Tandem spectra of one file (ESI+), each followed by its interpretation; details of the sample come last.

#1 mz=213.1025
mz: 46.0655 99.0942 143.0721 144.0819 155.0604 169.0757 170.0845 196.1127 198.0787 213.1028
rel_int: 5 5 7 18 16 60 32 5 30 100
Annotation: Tentative: Harmine (C13H12N2O, [M+H]+), COc1ccc2c(c1)[nH]c1c(C)nccc12, or a close isomer. Elutes at 1563 s.
Peak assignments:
  m/z 213.1028 C13H13N2O+ (precursor)
  m/z 198.0787 C12H10N2O+•
  m/z 170.0845 C11H10N2+•
  m/z 169.0757 C11H9N2+ loss of C2H4O
  m/z 155.0604 C10H7N2+ loss of C3H6O
  m/z 143.0721 C10H9N+•

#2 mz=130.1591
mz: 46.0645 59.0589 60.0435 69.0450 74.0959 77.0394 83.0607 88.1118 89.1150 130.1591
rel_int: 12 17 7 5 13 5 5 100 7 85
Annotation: Ion formula C8H20N+; adduct and structure open. (p = 0.99). Elutes at 1598 s.
Peak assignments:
  m/z 130.1591 C8H20N+ (precursor)
  m/z 88.1118 C5H14N+ loss of C3H6
  m/z 74.0959 C4H12N+ loss of C4H8
  m/z 46.0645 C2H8N+ loss of C6H12

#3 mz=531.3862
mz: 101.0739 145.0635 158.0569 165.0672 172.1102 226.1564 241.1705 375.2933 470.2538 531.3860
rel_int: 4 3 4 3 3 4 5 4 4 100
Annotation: Unassigned. Elutes at 1530 s.

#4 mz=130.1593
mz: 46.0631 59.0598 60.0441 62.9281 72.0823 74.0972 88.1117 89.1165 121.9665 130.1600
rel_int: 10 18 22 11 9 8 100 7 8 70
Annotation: Ion formula C8H20N+; adduct and structure open. (p = 0.99). Elutes at 1586 s.
Peak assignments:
  m/z 130.1600 C8H20N+ (precursor)
  m/z 88.1117 C5H14N+ loss of C3H6
  m/z 74.0972 C4H12N+ loss of C4H8

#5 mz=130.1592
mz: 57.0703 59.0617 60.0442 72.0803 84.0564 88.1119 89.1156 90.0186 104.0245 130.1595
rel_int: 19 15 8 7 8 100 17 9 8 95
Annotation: Ion formula C8H20N+; adduct and structure open. (p = 0.99). Elutes at 1586 s.
Peak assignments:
  m/z 130.1595 C8H20N+ (precursor)
  m/z 88.1119 C5H14N+ loss of C3H6
  m/z 72.0803 C4H10N+ loss of C4H10
  m/z 57.0703 C4H9+ loss of C4H11N

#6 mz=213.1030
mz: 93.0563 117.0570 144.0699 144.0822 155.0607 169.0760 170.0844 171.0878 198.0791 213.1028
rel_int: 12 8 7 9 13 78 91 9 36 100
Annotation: Putatively Harmine (C13H12N2O, [M+H]+): n1ccc2c([nH]c3cc(OC)ccc32)c1C. Elutes at 1603 s.
Peak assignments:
  m/z 213.1028 C13H13N2O+ (precursor)
  m/z 198.0791 C12H10N2O+•
  m/z 170.0844 C11H10N2+•
  m/z 169.0760 C11H9N2+ loss of C2H4O
  m/z 155.0607 C10H7N2+ loss of C3H6O

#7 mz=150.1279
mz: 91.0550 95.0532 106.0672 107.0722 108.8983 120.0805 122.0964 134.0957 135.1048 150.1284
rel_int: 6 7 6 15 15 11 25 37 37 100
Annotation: Ion formula C10H16N+; adduct and structure open. (p = 0.99). Elutes at 1581 s.
Peak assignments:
  m/z 150.1284 C10H16N+ (precursor)
  m/z 135.1048 C9H13N+•
  m/z 134.0957 C9H12N+ loss of CH4
  m/z 122.0964 C8H12N+ loss of C2H4
  m/z 120.0805 C8H10N+ loss of C2H6
  m/z 107.0722 C7H9N+•
  m/z 91.0550 C7H7+ loss of C3H9N

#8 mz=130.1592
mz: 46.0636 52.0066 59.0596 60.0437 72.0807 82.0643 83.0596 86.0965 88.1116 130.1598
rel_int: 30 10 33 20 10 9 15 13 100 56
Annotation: Ion formula C8H20N+; adduct and structure open. Class: Organonitrogen compounds. (p = 0.99). Elutes at 1535 s.
Peak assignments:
  m/z 130.1598 C8H20N+ (precursor)
  m/z 88.1116 C5H14N+ loss of C3H6
  m/z 86.0965 C5H12N+ loss of C3H8
  m/z 72.0807 C4H10N+ loss of C4H10

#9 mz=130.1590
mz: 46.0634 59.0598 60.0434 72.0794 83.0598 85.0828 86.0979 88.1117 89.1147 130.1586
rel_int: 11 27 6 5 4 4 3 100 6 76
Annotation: Ion formula C8H20N+; adduct and structure open. (p = 0.99). Elutes at 1587 s.
Peak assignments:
  m/z 130.1586 C8H20N+ (precursor)
  m/z 88.1117 C5H14N+ loss of C3H6

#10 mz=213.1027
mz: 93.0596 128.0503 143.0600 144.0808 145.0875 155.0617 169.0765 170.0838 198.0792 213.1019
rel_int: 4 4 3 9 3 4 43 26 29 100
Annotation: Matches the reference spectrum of Harmine. Formula C13H12N2O, ion [M+H]+, structure n1ccc2c([nH]c3cc(OC)ccc32)c1C. No standard was run, so an isomer is possible. Elutes at 1551 s.
Peak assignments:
  m/z 213.1019 C13H13N2O+ (precursor)
  m/z 198.0792 C12H10N2O+•
  m/z 170.0838 C11H10N2+•
  m/z 169.0765 C11H9N2+ loss of C2H4O
  m/z 144.0808 C10H10N+ loss of C3H3NO
  m/z 128.0503 C9H6N+ loss of C4H7NO

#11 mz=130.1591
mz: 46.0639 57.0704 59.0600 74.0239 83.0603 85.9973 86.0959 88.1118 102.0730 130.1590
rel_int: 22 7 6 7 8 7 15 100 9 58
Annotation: Ion formula C8H20N+; adduct and structure open. Class: Organonitrogen compounds. (p = 1.00). Elutes at 1574 s.
Peak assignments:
  m/z 130.1590 C8H20N+ (precursor)
  m/z 88.1118 C5H14N+ loss of C3H6
  m/z 86.0959 C5H12N+ loss of C3H8
  m/z 57.0704 C4H9+ loss of C4H11N

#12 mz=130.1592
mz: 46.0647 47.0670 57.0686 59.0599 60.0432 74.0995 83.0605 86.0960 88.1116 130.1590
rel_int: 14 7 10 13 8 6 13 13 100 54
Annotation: Ion formula C8H20N+; adduct and structure open. (p = 1.00). Elutes at 1573 s.
Peak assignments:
  m/z 130.1590 C8H20N+ (precursor)
  m/z 88.1116 C5H14N+ loss of C3H6
  m/z 86.0960 C5H12N+ loss of C3H8
  m/z 46.0647 C2H8N+ loss of C6H12

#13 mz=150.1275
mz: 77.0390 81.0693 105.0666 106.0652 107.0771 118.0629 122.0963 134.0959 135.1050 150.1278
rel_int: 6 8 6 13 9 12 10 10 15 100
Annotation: Ion formula C10H16N+; adduct and structure open. (p = 0.97). Elutes at 1529 s.
Peak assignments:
  m/z 150.1278 C10H16N+ (precursor)
  m/z 135.1050 C9H13N+•
  m/z 134.0959 C9H12N+ loss of CH4
  m/z 122.0963 C8H12N+ loss of C2H4
  m/z 106.0652 C7H8N+ loss of C3H8
  m/z 81.0693 C6H9+ loss of C4H7N
  m/z 77.0390 C6H5+ loss of C4H11N

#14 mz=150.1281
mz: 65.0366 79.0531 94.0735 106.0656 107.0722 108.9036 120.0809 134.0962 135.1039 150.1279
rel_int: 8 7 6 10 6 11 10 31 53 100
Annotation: Ion formula C10H16N+; adduct and structure open. (p = 1.00). Elutes at 1579 s.
Peak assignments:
  m/z 150.1279 C10H16N+ (precursor)
  m/z 135.1039 C9H13N+•
  m/z 134.0962 C9H12N+ loss of CH4
  m/z 120.0809 C8H10N+ loss of C2H6
  m/z 107.0722 C7H9N+•
  m/z 106.0656 C7H8N+ loss of C3H8

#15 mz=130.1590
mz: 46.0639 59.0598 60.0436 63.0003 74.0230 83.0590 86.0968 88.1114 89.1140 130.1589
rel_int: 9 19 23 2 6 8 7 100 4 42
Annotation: Ion formula C8H20N+; adduct and structure open. (p = 0.99). Elutes at 1560 s.
Peak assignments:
  m/z 130.1589 C8H20N+ (precursor)
  m/z 88.1114 C5H14N+ loss of C3H6
  m/z 86.0968 C5H12N+ loss of C3H8

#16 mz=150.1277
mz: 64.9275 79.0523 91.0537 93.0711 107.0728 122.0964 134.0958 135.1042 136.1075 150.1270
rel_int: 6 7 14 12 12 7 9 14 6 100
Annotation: Ion formula C10H16N+; adduct and structure open. (p = 0.91). Elutes at 1606 s.
Peak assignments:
  m/z 150.1270 C10H16N+ (precursor)
  m/z 135.1042 C9H13N+•
  m/z 134.0958 C9H12N+ loss of CH4
  m/z 122.0964 C8H12N+ loss of C2H4
  m/z 107.0728 C7H9N+•
  m/z 91.0537 C7H7+ loss of C3H9N

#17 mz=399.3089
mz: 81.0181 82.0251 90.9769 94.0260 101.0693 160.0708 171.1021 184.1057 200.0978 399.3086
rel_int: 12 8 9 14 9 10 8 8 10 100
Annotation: Unassigned. Elutes at 1572 s.

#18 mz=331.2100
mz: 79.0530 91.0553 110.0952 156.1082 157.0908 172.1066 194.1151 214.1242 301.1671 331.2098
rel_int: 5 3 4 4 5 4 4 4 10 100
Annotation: No confident match or formula. Elutes at 1602 s.

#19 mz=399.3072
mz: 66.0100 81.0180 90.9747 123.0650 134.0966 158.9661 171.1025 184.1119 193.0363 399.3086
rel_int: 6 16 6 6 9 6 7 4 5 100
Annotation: Unknown. Elutes at 1604 s.

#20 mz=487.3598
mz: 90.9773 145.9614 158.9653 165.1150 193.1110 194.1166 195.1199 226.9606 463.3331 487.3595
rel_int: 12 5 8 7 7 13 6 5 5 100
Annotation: Not annotated. Elutes at 1540 s.

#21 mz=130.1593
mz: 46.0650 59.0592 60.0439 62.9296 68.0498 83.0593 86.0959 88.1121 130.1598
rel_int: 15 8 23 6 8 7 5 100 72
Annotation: Ion formula C8H20N+; adduct and structure open. Class: Organonitrogen compounds. (p = 0.99). Elutes at 1559 s.
Peak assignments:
  m/z 130.1598 C8H20N+ (precursor)
  m/z 88.1121 C5H14N+ loss of C3H6
  m/z 86.0959 C5H12N+ loss of C3H8
  m/z 46.0650 C2H8N+ loss of C6H12

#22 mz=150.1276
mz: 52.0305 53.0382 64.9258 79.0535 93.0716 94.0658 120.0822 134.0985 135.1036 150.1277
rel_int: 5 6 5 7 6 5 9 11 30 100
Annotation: Ion formula C10H16N+; adduct and structure open. (p = 0.91). Elutes at 1555 s.
Peak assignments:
  m/z 150.1277 C10H16N+ (precursor)
  m/z 135.1036 C9H13N+•
  m/z 94.0658 C6H8N+ loss of C4H8
  m/z 79.0535 C6H7+ loss of C4H9N
  m/z 53.0382 C4H5+ loss of C6H11N

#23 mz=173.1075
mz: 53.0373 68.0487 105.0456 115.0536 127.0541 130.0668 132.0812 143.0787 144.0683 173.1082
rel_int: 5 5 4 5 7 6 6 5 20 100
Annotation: Ion formula C11H13N2+; adduct and structure open. (p = 0.92). Elutes at 1572 s.
Peak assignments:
  m/z 173.1082 C11H13N2+ (precursor)
  m/z 144.0683 C9H8N2+•
  m/z 132.0812 C9H10N+ loss of C2H3N
  m/z 127.0541 C10H7+ loss of CH6N2
  m/z 115.0536 C9H7+ loss of C2H6N2
  m/z 105.0456 C6H5N2+ loss of C5H8
  m/z 68.0487 C4H6N+

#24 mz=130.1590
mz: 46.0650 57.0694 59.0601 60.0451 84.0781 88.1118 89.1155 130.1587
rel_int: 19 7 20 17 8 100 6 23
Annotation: Ion formula C8H20N+; adduct and structure open. (p = 0.99). Elutes at 1547 s.
Peak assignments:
  m/z 130.1587 C8H20N+ (precursor)
  m/z 88.1118 C5H14N+ loss of C3H6
  m/z 57.0694 C4H9+ loss of C4H11N
  m/z 46.0650 C2H8N+ loss of C6H12

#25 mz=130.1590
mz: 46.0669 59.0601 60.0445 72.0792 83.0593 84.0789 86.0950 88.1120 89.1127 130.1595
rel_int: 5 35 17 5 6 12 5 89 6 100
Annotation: Ion formula C8H20N+; adduct and structure open. (p = 0.99). Elutes at 1573 s.
Peak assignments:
  m/z 130.1595 C8H20N+ (precursor)
  m/z 88.1120 C5H14N+ loss of C3H6

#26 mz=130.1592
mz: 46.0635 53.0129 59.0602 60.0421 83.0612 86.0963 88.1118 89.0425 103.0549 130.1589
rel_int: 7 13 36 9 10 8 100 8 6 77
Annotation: Ion formula C8H20N+; adduct and structure open. (p = 0.99). Elutes at 1533 s.
Peak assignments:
  m/z 130.1589 C8H20N+ (precursor)
  m/z 88.1118 C5H14N+ loss of C3H6
  m/z 86.0963 C5H12N+ loss of C3H8

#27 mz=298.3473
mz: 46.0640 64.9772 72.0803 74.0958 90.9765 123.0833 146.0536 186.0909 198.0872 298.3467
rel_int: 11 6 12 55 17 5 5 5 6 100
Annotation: Ion formula C20H44N+; adduct and structure open. Class: Organonitrogen compounds. (p = 0.98). Elutes at 1594 s.
Peak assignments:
  m/z 298.3467 C20H44N+ (precursor)
  m/z 74.0958 C4H12N+
  m/z 72.0803 C4H10N+

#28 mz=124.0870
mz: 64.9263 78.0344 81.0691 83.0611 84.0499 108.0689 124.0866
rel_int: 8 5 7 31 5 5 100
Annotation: Ion formula C6H10N3+; adduct and structure open. (p = 0.97). Elutes at 1555 s.
Peak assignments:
  m/z 124.0866 C6H10N3+ (precursor)
  m/z 108.0689 C6H8N2+•
  m/z 83.0611 C4H7N2+ loss of C2H3N
  m/z 78.0344 C5H4N+ loss of CH6N2

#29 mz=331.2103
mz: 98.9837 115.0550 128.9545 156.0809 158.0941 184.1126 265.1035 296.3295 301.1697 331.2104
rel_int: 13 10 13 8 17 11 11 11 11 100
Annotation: No confident match or formula. Elutes at 1593 s.

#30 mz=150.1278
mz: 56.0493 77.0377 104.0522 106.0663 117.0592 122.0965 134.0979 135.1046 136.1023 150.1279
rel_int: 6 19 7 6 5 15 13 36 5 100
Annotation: Ion formula C10H16N+; adduct and structure open. (p = 1.00). Elutes at 1566 s.
Peak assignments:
  m/z 150.1279 C10H16N+ (precursor)
  m/z 135.1046 C9H13N+•
  m/z 122.0965 C8H12N+ loss of C2H4
  m/z 77.0377 C6H5+ loss of C4H11N
  m/z 56.0493 C3H6N+ loss of C7H10

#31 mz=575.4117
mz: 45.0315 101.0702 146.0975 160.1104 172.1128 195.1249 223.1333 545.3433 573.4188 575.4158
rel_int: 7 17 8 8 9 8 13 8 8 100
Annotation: Unknown. Elutes at 1531 s.

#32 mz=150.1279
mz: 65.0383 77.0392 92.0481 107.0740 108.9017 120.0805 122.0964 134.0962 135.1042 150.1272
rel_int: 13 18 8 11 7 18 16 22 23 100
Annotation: Ion formula C10H16N+; adduct and structure open. (p = 1.00). Elutes at 1541 s.
Peak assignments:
  m/z 150.1272 C10H16N+ (precursor)
  m/z 135.1042 C9H13N+•
  m/z 134.0962 C9H12N+ loss of CH4
  m/z 122.0964 C8H12N+ loss of C2H4
  m/z 120.0805 C8H10N+ loss of C2H6
  m/z 107.0740 C7H9N+•
  m/z 77.0392 C6H5+ loss of C4H11N
  m/z 65.0383 C5H5+ loss of C5H11N

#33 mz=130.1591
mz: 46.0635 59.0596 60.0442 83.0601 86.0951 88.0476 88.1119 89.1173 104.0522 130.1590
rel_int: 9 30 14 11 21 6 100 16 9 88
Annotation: Ion formula C8H20N+; adduct and structure open. (p = 0.99). Elutes at 1534 s.
Peak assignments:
  m/z 130.1590 C8H20N+ (precursor)
  m/z 88.1119 C5H14N+ loss of C3H6

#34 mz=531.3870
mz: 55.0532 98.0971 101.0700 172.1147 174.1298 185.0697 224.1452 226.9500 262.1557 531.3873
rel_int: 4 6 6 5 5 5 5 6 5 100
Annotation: No annotation. Elutes at 1568 s.

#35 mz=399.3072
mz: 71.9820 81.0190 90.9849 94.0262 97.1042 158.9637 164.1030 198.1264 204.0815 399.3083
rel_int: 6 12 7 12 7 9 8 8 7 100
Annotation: Unassigned. Elutes at 1597 s.

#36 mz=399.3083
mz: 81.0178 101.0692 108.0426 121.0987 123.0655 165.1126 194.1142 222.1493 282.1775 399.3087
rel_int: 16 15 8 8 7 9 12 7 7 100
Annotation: Unassigned. Elutes at 1568 s.

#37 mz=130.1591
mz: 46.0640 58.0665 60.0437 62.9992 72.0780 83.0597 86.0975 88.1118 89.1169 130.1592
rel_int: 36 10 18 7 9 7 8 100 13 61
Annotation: Ion formula C8H20N+; adduct and structure open. (p = 0.99). Elutes at 1547 s.
Peak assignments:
  m/z 130.1592 C8H20N+ (precursor)
  m/z 88.1118 C5H14N+ loss of C3H6

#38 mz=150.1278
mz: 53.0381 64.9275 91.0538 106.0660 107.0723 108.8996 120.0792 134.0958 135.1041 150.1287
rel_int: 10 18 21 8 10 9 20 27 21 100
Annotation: Ion formula C10H16N+; adduct and structure open. (p = 0.95). Elutes at 1545 s.
Peak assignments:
  m/z 150.1287 C10H16N+ (precursor)
  m/z 135.1041 C9H13N+•
  m/z 134.0958 C9H12N+ loss of CH4
  m/z 107.0723 C7H9N+•
  m/z 106.0660 C7H8N+ loss of C3H8
  m/z 91.0538 C7H7+ loss of C3H9N
  m/z 53.0381 C4H5+ loss of C6H11N

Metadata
Organism: Pseudomonas aeruginosa
Instrument: timsTOF Pro
Study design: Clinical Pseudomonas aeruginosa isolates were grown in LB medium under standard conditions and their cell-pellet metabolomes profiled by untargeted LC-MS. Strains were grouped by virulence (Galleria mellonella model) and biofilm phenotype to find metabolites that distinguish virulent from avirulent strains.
Time: grown to OD600 about 2
Material: bacterial cell pellet
Strain: isolate F2030
Extract: methanol
Medium: LB medium
Method: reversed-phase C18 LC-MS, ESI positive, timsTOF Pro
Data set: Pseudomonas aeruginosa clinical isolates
Keywords: Pseudomonas aeruginosa
